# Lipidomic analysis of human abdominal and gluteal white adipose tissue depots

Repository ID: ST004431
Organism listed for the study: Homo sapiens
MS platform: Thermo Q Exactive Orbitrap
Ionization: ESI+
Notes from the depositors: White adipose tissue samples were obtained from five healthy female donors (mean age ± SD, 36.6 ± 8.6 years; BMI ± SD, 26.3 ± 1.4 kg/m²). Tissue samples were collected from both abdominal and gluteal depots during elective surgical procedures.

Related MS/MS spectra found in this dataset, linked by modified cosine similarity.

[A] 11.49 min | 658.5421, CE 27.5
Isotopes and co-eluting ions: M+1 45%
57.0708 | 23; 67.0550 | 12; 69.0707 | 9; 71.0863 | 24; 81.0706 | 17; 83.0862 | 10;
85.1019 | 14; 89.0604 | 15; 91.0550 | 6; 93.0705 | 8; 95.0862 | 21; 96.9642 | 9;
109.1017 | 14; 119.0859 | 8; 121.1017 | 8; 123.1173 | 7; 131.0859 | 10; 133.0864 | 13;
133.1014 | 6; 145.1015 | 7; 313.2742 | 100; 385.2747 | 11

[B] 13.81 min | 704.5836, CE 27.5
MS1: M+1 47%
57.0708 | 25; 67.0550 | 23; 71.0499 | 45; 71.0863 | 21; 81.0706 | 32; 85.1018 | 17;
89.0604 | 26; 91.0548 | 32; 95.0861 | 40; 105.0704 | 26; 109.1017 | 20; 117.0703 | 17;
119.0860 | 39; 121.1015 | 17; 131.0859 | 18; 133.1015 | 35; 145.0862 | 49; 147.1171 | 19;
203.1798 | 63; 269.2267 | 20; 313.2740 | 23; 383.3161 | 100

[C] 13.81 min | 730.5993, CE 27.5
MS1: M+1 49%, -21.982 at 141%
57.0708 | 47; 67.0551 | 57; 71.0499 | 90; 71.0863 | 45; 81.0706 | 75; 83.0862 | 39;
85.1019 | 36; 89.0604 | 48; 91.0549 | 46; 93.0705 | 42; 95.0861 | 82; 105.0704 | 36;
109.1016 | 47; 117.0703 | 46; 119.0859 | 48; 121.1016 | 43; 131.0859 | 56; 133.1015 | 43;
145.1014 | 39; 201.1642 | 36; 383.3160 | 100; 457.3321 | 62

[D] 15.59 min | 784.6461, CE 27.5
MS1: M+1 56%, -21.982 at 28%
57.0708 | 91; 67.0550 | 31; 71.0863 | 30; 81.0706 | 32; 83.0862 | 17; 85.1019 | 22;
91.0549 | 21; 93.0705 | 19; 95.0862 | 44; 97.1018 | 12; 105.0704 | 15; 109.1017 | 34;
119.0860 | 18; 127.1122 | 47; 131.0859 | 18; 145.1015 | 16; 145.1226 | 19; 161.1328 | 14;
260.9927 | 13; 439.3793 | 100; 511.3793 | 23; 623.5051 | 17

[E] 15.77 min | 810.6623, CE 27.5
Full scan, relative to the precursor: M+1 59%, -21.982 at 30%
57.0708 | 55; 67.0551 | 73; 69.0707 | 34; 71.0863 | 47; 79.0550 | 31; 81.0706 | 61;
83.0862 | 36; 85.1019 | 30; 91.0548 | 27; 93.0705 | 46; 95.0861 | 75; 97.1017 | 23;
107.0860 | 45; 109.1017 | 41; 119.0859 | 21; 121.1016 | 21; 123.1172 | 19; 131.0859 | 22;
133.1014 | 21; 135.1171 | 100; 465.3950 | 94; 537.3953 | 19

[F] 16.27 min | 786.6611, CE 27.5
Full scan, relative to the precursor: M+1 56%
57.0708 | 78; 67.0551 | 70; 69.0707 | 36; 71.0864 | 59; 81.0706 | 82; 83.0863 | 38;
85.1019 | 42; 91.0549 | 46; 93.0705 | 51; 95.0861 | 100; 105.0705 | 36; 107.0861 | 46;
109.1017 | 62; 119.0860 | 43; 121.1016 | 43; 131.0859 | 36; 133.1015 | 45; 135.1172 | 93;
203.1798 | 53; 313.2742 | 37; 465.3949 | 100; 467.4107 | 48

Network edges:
F vs B: delta m/z 82.0775, +C6H10
C vs B: delta m/z 26.0157, +C2H2
E vs F: delta m/z 24.0012, +C2
E vs D: delta m/z 26.0162, +C2H2
E vs A: delta m/z 152.1202, +C10H16O

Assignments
B: Likely formula C43H74O6 ([M+NH4]+, ion C43H78NO6+). Class: Glycerolipids.
F: triacylglycerol; TG 46:5; C49H84O6; [M+NH4]+. Sum composition; the individual chains are not resolved.
C: Likely formula C45H76O6 ([M+NH4]+, ion C45H80NO6+). Class: Glycerolipids.
E: [M+NH4]+ of TG 48:7, C51H84O6 (rule-based lipid annotation).
D: Level 3: TG 46:6 | C49H82O6 | [M+NH4]+. Only the total of carbons and double bonds is known.
A: Likely formula C41H68O5 ([M+NH4]+, ion C41H72NO5+). Class: Glycerolipids.
